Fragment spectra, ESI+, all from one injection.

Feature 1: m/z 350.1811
strong (>30%): 314.1588 [C15H24NO6+] 266.1384 [C14H20NO4+] 218.0659 [C8H12NO6+]
medium (5-30%): 332.1695 [C15H26NO7+] 315.1617 296.1486 [C15H22NO5+] 286.1650 [C14H24NO5+] 268.1544 [C14H22NO4+] 267.1421 214.1434 [C11H20NO3+] 200.0555 188.1281 [C9H18NO3+] 188.0923 [C8H14NO4+] 172.0603 [C7H10NO4+] 170.0810 [C8H12NO3+] 154.0498 [C7H8NO3+] 144.0659 [C6H10NO3+] 142.1228 [C8H16NO+] 140.0337 [C6H6NO3+] 127.0392 [C6H7O3+] 122.0601 [C7H8NO+] 114.1278 [C7H16N+] 99.0803 [C6H11O+] 99.0441 [C5H7O2+] 97.0283 [C5H5O2+] 87.0443 [C4H7O2+] 86.0966 [C5H12N+] 85.0286 [C4H5O2+] 84.0447 [C4H6NO+] 71.0858 [C5H11+] 70.0654 [C4H8N+]
weak (<5%): 187.1441 126.0550 80.0494 74.0240 72.0811
Assignment: C15H28NO8+; most likely C15H27NO8 as [M+H]+. No structure assigned. (p = 0.97). RT 1.4 min.

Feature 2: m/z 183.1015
strong (>30%): 183.1015 [precursor] 165.0910 [C10H13O2+] 137.0960 [C9H13O+] 125.0596 [C7H9O2+] 123.0803 [C8H11O+] 99.0440 [C5H7O2+] 97.0648 [C6H9O+] 95.0855 [C7H11+] 93.0698 [C7H9+]
medium (5-30%): 155.1065 [C9H15O2+] 147.0803 [C10H11O+] 141.0909 [C8H13O2+] 127.0752 [C7H11O2+] 119.0854 [C9H11+] 113.9636 109.1011 [C8H13+] 101.0597 [C5H9O2+] 95.0491 [C6H7O+] 81.0699 [C6H9+] 71.0494 [C4H7O+]
weak (<5%): 166.0945 138.0993 133.0282 131.9742 126.0629 113.0596 109.0647 [C7H9O+] 105.0698 100.0471 85.0647 85.0284 83.0492 79.0544 69.0337 67.0545 [C5H7+] 55.0546
Assignment: Composition C10H15O3+; not identified further. (p = 1.00). RT 1.4 min.

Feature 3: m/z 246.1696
strong (>30%): 183.1017 [C10H15O3+] 165.0912 [C10H13O2+]
medium (5-30%): 246.1701 [precursor] 229.1069 228.1599 [C12H22NO3+] 211.0958 193.0858 173.0812 [C8H13O4+] 151.0758 [C9H11O2+] 147.0806 [C10H11O+] 137.0962 [C9H13O+] 137.0598 127.0754 [C7H11O2+] 125.0598 [C7H9O2+] 123.0804 [C8H11O+] 109.0646 [C7H9O+] 99.0442 [C5H7O2+] 95.0856 [C7H11+] 86.0965 81.0699 [C6H9+] 75.0555
weak (<5%): 210.1488 187.0961 184.1326 184.1049 156.0813 155.0707 123.0443 119.0856 111.0440 107.0855 101.0597 95.0494 93.0696 84.0808 69.0703
Assignment: Composition C12H24NO4+; not identified further. (p = 1.00). RT 1.4 min.

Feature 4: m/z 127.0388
strong (>30%): 109.0284 [C6H5O2+] 81.0336 [C5H5O+]
medium (5-30%): 127.0389 [precursor] 84.9598
weak (<5%): 110.0317 81.0700 69.0338 [C4H5O+]
Assignment: Composition C6H7O3+; not identified further. (p = 1.00). RT 1.4 min.

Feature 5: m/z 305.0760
strong (>30%): 305.0768 [precursor] 190.0499 [C10H8NO3+] 172.0393 [C10H6NO2+] 144.0444 [C9H6NO+]
medium (5-30%): 287.0658 [C14H11N2O5+] 270.0752 241.0611 [C13H9N2O3+] 217.1337 215.0816 [C12H11N2O2+] 200.1069 199.0501 [C11H7N2O2+] 189.0659 [C10H9N2O2+] 187.0866 [C11H11N2O+] 173.0430 172.0750 [C11H10NO+] 138.0633 137.0596 [C8H9O2+] 123.0440 [C7H7O2+] 116.0495 [C8H6N+] 86.0965
weak (<5%): 269.0934 261.1234 259.0702 245.0558 226.0860 201.0656 [C11H9N2O2+] 191.0533 139.0388 88.0391 70.0290
Assignment: C14H13N2O6+; most likely C14H12N2O6 as [M+H]+. No structure assigned. (p = 0.97). RT 1.4 min.
Ranked candidates for C14H12N2O6 [M+H]+: 2-(2-oxo-1,2-dihydroquinoline-4-carboxamido)succinic acid, O=C(O)CC(NC(=O)c1cc(O)nc2ccccc12)C(=O)O, p=0.17 | something else, p=0.83

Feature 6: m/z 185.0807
strong (>30%): 185.0808 [precursor] 153.0546 [C8H9O3+] 125.0597 [C7H9O2+]
medium (5-30%): 170.0573 154.0625 [C8H10O3+•] 110.0362
weak (<5%): 139.0753 139.0389 [C7H7O3+] 126.0629
Assignment: [M+H]+ of 3,4,5-Trimethoxyphenol (C9H12O4); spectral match. COc1cc(O)cc(OC)c1OC. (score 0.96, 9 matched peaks). RT 1.5 min.

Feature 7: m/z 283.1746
strong (>30%): 133.0859 [C6H13O3+ from *CCOCCOCCO] 89.0597 [C4H9O2+ from *CCOCCO]
medium (5-30%): 177.1123 [C8H17O4+ from *CCOCCOCCOCCO] 114.0662
weak (<5%): 265.1401 247.1316 239.1489 [C10H23O6+] 225.1102 107.0702 99.0440 87.0441 [C4H7O2+] 73.0287 70.0654
Assignment: Level 2: Hexaethylene glycol | C12H26O7 | [M+H]+ | OCCOCCOCCOCCOCCOCCO. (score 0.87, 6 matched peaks). RT 1.5 min.

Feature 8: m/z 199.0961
strong (>30%): 199.0963 [precursor] 181.0859 [C10H13O3+] 163.0750 [C10H11O2+] 153.0909 [C9H13O2+] 140.0467 [C7H8O3+•] 139.0753 [C8H11O2+] 135.0803 [C9H11O+] 121.0647 [C8H9O+] 111.0804 [C7H11O+] 107.0855 [C8H11+] 95.0490 [C6H7O+] 93.0698 [C7H9+] 85.0284 [C4H5O2+]
medium (5-30%): 181.1360 155.0703 [C8H11O3+] 149.0599 [C9H9O2+] 146.9612 141.0547 [C7H9O3+] 128.9507 125.0961 [C8H13O+] 125.0597 [C7H9O2+] 123.0802 [C8H11O+] 123.0443 [C7H7O2+] 121.1014 [C9H13+] 117.0698 [C9H9+] 109.1010 [C8H13+] 109.0648 [C7H9O+] 99.0439 [C5H7O2+] 97.0647 [C6H9O+] 81.0700 [C6H9+] 79.0543 [C6H7+] 74.0966 72.0810 71.0494 [C4H7O+] 70.0654 69.0701 [C5H9+]
Assignment: Formula only (level 4): ion C10H15O4+; adduct uncertain. RT 1.5 min.

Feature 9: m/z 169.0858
strong (>30%): 141.0545 [C7H9O3+] 123.0803 [C8H11O+] 111.0440 [C6H7O2+] 109.0647 [C7H9O+] 109.0284 [C6H5O2+]
medium (5-30%): 154.0258 151.0753 [C9H11O2+] 151.0393 127.0393 [C6H7O3+] 126.0310 [C6H6O3+•] 123.1166 107.0854 [C8H11+] 95.0854 [C7H11+] 81.0699 [C6H9+] 81.0336 [C5H5O+]
weak (<5%): 169.0868 [precursor] 155.0338 142.0579 141.0907 [C8H13O2+] 133.0649 127.0753 123.0446 111.0076 110.0680 105.0698 99.0439 99.0076 95.0490 83.0492 [C5H7O+] 79.0544 71.0494 68.9972 67.0545
Assignment: Composition C9H13O3+; not identified further. (p = 1.00). RT 1.5 min.

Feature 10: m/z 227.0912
strong (>30%): 209.0808 [C11H13O4+] 178.0624 [C10H10O3+•] 167.0703 [C9H11O3+]
medium (5-30%): 227.0906 [precursor] 195.0651 [C10H11O4+] 183.0650 [C9H11O4+] 181.0859 [C10H13O3+] 167.1064 166.0624 [C9H10O3+•] 163.0389 [C9H7O3+] 155.0702 [C8H11O3+] 152.0467 151.1116 151.0753 [C9H11O2+] 149.0960 [C10H13O+] 139.0753 [C8H11O2+] 137.0598 [C8H9O2+] 135.0440 [C8H7O2+] 127.1116 [C8H15O+] 125.0960 [C8H13O+] 125.0597 [C7H9O2+] 123.0804 [C8H11O+] 109.1011 [C8H13+] 109.0648 [C7H9O+] 107.0855 [C8H11+] 99.0441 [C5H7O2+] 95.0491 [C6H7O+] 86.0965 71.0494 [C4H7O+]
weak (<5%): 209.1519 196.0723 168.0737 121.1010 [C9H13+] 121.0647 [C8H9O+] 97.0649 [C6H9O+] 93.0698 [C7H9+]
Assignment: Composition C11H15O5+; not identified further. (p = 1.00). RT 1.6 min.

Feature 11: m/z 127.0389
strong (>30%): 109.0283 [C6H5O2+] 81.0336 [C5H5O+]
medium (5-30%): 127.0389 [precursor]
weak (<5%): 110.0316 99.0440 84.9597 81.0699 69.0337 [C4H5O+]
Assignment: Composition C6H7O3+; not identified further. (p = 1.00). RT 1.6 min.

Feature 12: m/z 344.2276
strong (>30%): 133.0858 [C6H13O3+ from *CCOCCOCCO] 89.0597 [C4H9O2+ from *CCOCCO]
medium (5-30%): 327.2008 [C14H31O8+] 177.1121 [C8H17O4+ from *CCOCCOCCOCCO] 116.0705 86.0964
weak (<5%): 283.1746 239.1488 221.1386 201.1228 181.0494 107.0703 87.0440 70.0654
Assignment: heptaethylene glycol, OCCOCCOCCOCCOCCOCCOCCO; C14H30O8, [M+NH4]+. No standard was run. (p = 0.95). RT 1.6 min.
Ranked candidates for C14H30O8 [M+NH4]+: heptaethylene glycol, OCCOCCOCCOCCOCCOCCOCCO, p=0.95 | something else, p=0.05

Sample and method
Source given for the study: environmental samples
Instrument: Q Exactive
Preparation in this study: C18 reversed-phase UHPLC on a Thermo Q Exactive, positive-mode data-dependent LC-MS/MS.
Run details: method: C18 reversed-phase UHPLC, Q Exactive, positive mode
Title: EMP 500 Metabolomics
Keywords: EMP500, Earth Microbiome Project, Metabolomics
